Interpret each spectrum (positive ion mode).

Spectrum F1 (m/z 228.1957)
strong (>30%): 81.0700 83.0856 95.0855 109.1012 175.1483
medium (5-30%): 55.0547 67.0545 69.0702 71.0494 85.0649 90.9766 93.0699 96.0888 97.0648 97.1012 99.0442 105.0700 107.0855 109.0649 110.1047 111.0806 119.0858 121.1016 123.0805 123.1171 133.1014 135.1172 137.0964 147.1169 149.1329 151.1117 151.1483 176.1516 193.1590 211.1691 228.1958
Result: Main product ions: 175.1483 C13H19+, 109.1012 C8H13+, 95.0855 C7H11+, 83.0856 C6H11+. Ion formula C13H26NO2+; adduct and structure open. (p = 1.00). tR 240 s.

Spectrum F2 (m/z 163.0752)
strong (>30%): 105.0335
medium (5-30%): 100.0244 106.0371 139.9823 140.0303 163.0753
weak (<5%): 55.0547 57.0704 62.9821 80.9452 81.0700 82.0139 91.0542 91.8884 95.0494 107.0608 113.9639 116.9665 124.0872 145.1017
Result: Ion formula C10H11O2+; adduct and structure open. (p = 0.94). tR 246 s.

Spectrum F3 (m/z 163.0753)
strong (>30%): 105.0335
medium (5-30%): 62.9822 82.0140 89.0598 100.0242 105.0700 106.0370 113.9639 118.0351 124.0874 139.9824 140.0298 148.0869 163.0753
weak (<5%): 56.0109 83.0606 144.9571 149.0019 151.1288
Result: Main product ions: 105.0700 C8H9+, 105.0335 C7H5O+. Ion formula C10H11O2+; adduct and structure open. (p = 0.98). tR 271 s.
Possible structures for C10H10O2 [M+H]+ (probability): 30% Allyl benzoate, C=CCOC(=O)c1ccccc1; 4% Benzoylacetone, CC(=O)CC(=O)c1ccccc1; 66% not listed

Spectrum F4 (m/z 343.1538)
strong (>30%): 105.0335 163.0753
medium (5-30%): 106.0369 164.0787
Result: Fragments: 163.0753 C10H11O2+, 105.0335 C7H5O+. Ion formula C20H23O5+; adduct and structure open. (p = 1.00). tR 329 s.

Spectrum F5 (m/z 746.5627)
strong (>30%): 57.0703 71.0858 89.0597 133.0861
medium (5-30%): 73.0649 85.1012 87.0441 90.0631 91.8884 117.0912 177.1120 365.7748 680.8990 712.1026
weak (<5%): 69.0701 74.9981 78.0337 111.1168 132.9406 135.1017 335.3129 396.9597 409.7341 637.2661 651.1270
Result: Main product ions: 89.0597 C4H9O2+, 71.0858 C5H11+. Ion C37H80NO13+, likely [M+NH4]+ of C37H76O13; structure open. (p = 0.96). tR 350 s.
Possible structures for C37H76O13 [M+NH4]+ (probability): 30% CCCCCCCCCCCCCOCCOCCOCCOCCOCCOCCOCCOCCOCCOCCOCCOCCO; 6% CC(C)CCCCCCCCCCOCCOCCOCCOCCOCCOCCOCCOCCOCCOCCOCCOCCO; 64% not listed

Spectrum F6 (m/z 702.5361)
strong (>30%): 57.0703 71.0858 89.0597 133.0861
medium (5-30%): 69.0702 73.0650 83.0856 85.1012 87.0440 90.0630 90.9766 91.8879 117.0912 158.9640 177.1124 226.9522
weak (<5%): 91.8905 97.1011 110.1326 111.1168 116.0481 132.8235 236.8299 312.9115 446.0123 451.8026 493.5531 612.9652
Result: Fragment formulas: 177.1124 C8H17O4+, 133.0861 C6H13O3+, 89.0597 C4H9O2+, 85.1012 C6H13+, 71.0858 C5H11+, 57.0703 C4H9+. Ion C35H76NO12+, likely [M+NH4]+ of C35H72O12; structure open. (p = 0.94). tR 352 s.
Possible structures for C35H72O12 [M+NH4]+ (probability): 30% CCCCCCCCCCCCCOCCOCCOCCOCCOCCOCCOCCOCCOCCOCCOCCO; 8% CC(C)CCCCCCCCCCOCCOCCOCCOCCOCCOCCOCCOCCOCCOCCOCCO; 62% not listed

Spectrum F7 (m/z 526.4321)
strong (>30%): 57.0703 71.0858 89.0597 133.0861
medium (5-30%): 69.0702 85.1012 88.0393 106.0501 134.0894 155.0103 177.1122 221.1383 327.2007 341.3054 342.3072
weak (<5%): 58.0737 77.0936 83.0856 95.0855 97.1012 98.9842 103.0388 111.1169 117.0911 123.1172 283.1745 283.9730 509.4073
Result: Main product ions: 85.1012 C6H13+, 71.0858 C5H11+, 57.0703 C4H9+. Ion C27H60NO8+, likely [M+NH4]+ of C27H56O8; structure open. (p = 0.92). tR 356 s.
Possible structures for C27H56O8 [M+NH4]+ (probability): 30% CCCCCCCCCCCCCOCCOCCOCCOCCOCCOCCOCCO; 9% CC(C)CCCCCCCCCCOCCOCCOCCOCCOCCOCCOCCO; 61% not listed

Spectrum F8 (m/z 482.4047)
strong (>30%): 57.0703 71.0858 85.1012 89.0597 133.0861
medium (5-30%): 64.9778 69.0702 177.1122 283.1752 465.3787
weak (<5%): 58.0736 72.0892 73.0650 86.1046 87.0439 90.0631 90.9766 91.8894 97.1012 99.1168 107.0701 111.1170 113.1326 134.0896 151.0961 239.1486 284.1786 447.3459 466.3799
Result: Fragments: 465.3787 C25H53O7+, 283.1752 C12H27O7+, 85.1012 C6H13+, 71.0858 C5H11+, 69.0702 C5H9+, 57.0703 C4H9+. Ion C25H56NO7+, likely [M+NH4]+ of C25H52O7; structure open. Class: Organooxygen compounds. (p = 0.99). tR 359 s.
Possible structures for C25H52O7 [M+NH4]+ (probability): 30% CCCCCCCCCCCCCOCCOCCOCCOCCOCCOCCO; 11% CC(C)CCCCCCCCCCOCCOCCOCCOCCOCCOCCO; 59% not listed

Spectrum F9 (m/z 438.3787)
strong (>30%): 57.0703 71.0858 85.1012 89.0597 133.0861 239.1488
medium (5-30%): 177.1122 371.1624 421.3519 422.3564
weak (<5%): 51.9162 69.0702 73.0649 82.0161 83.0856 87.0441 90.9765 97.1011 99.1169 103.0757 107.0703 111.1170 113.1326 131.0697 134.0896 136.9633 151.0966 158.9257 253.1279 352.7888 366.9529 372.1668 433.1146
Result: Ion C23H52NO6+, likely [M+NH4]+ of C23H48O6; structure open. (p = 0.97). tR 359 s.
Possible structures for C23H48O6 [M+NH4]+ (probability): 30% 2-[2-[2-[2-(2-tridecoxyethoxy)ethoxy]ethoxy]ethoxy]ethanol, CCCCCCCCCCCCCOCCOCCOCCOCCOCCO; 70% not listed

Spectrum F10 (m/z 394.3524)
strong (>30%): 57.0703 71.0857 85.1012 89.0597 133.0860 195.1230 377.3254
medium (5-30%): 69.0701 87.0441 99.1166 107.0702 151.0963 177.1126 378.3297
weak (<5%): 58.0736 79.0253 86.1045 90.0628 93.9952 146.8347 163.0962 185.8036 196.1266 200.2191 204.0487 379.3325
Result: Fragments: 195.1230 C8H19O5+, 85.1012 C6H13+, 71.0857 C5H11+, 57.0703 C4H9+. Ion C21H48NO5+, likely [M+NH4]+ of C21H44O5; structure open. (p = 0.99). tR 360 s.
Possible structures for C21H44O5 [M+NH4]+ (probability): 30% 2-[2-[2-(2-tridecoxyethoxy)ethoxy]ethoxy]ethanol, CCCCCCCCCCCCCOCCOCCOCCOCCO; 5% 2-[2-[2-[2-(11-methyldodecoxy)ethoxy]ethoxy]ethoxy]ethanol, CC(C)CCCCCCCCCCOCCOCCOCCOCCO; 65% not listed

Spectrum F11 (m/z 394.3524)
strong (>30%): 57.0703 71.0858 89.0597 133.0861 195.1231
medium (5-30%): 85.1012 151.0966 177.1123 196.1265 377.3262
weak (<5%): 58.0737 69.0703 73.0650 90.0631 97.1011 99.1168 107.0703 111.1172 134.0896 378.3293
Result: Fragment formulas: 195.1231 C8H19O5+, 71.0858 C5H11+, 57.0703 C4H9+. Ion C21H48NO5+, likely [M+NH4]+ of C21H44O5; structure open. (p = 0.99). tR 371 s.
Possible structures for C21H44O5 [M+NH4]+ (probability): 30% 2-[2-[2-(2-tridecoxyethoxy)ethoxy]ethoxy]ethanol, CCCCCCCCCCCCCOCCOCCOCCOCCO; 5% 2-[2-[2-[2-(11-methyldodecoxy)ethoxy]ethoxy]ethoxy]ethanol, CC(C)CCCCCCCCCCOCCOCCOCCOCCO; 65% not listed

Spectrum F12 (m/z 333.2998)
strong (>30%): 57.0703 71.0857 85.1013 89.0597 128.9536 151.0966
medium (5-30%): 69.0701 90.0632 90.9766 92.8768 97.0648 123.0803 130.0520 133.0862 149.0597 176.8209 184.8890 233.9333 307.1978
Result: Main product ions: 151.0966 C6H15O4+, 97.0648 C6H9O+, 85.1013 C6H13+, 71.0857 C5H11+, 69.0701 C5H9+, 57.0703 C4H9+. Ion formula C19H41O4+; adduct and structure open. (p = 1.00). tR 373 s.

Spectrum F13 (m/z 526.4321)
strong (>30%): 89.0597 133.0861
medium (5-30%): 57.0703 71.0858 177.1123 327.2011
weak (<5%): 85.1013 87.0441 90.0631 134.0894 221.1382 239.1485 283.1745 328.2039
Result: Main product ions: 327.2011 C14H31O8+, 71.0858 C5H11+. Ion C27H60NO8+, likely [M+NH4]+ of C27H56O8; structure open. Class: Organooxygen compounds. (p = 0.98). tR 376 s.
Possible structures for C27H56O8 [M+NH4]+ (probability): 19% CCCCCCCCCCCCCOCCOCCOCCOCCOCCOCCOCCO; 10% CCCCCCCCCCCC(C)OCCOCCOCCOCCOCCOCCOCCO (in silico); 71% not listed

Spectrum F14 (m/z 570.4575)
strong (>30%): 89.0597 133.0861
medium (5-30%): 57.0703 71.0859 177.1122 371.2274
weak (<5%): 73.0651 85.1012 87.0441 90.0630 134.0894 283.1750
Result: Peaks explained: 177.1122 C8H17O4+, 133.0861 C6H13O3+, 89.0597 C4H9O2+, 85.1012 C6H13+, 71.0859 C5H11+, 57.0703 C4H9+. Level 3: related to the [M+NH4]+ ion of Polidocanol, CCCCCCCCCCCCOCCOCCOCCOCCOCCOCCOCCOCCOCCO, with -CH2O (-30.0106 Da). Formula C29H60O9, [M+NH4]+. The link is tentative. tR 377 s.

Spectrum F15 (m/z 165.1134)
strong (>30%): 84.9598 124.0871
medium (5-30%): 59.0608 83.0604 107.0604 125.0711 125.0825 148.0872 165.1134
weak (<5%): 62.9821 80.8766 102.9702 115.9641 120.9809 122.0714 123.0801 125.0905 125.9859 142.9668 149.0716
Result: Peaks explained: 148.0872 C8H10N3+, 124.0871 C6H10N3+, 83.0604 C4H7N2+. Ion formula C8H13N4+; adduct and structure open. (p = 1.00). tR 384 s.

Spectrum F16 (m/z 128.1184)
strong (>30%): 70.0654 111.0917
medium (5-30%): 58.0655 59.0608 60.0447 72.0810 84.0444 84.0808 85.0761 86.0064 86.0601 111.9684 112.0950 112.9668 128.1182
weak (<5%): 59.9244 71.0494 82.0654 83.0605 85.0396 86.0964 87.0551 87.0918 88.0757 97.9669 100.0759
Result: Main product ions: 111.0917 C6H11N2+, 85.0761 C4H9N2+, 70.0654 C4H8N+. Ion C6H14N3+, likely [M+H]+ of C6H13N3; structure open. (p = 0.79). tR 393 s.

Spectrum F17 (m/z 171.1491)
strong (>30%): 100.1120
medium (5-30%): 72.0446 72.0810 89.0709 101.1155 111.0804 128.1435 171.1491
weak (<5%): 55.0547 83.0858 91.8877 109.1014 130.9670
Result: Assigned ions: 100.1120 C6H14N+, 89.0709 C3H9N2O+. Ion C9H19N2O+, likely [M+H]+ of C9H18N2O; structure open. (p = 0.94). tR 398 s.
Possible structures for C9H18N2O [M+H]+ (probability): 4% 3-amino-N-cyclohexylpropanamide, NCCC(=O)NC1CCCCC1; 4% 1-Cyclohexyl-3-ethylurea, CCNC(=O)NC1CCCCC1; 3% 2-amino-N-cyclohexylpropanamide, CC(N)C(=O)NC1CCCCC1; 89% not listed

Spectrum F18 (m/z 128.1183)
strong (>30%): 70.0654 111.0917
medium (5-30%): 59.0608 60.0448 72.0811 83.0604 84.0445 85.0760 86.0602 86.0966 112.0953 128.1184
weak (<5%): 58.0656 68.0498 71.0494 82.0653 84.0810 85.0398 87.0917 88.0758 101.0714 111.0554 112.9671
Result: Main product ions: 111.0917 C6H11N2+, 85.0760 C4H9N2+, 70.0654 C4H8N+, 59.0608 C2H7N2+. Ion formula C6H14N3+; adduct and structure open. (p = 1.00). tR 404 s.
Possible structures for C6H13N3 [M+H]+ (probability): 10% 2-(2-methyl-4,5-dihydroimidazol-1-yl)ethanamine, CC1=NCCN1CCN; 90% not listed

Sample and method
Organism: Homo sapiens
Acquired on: Q Exactive
Study design: Stool metabolomics of people with schizophrenia in an aging study, measured by untargeted LC-MS in positive mode across two plates.
Preparation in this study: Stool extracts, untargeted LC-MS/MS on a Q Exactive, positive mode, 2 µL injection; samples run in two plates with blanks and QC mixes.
Clinical group: schizophrenia
Material: stool
Method: positive mode, Q Exactive
Title: Schizophrenia and aging study
Repository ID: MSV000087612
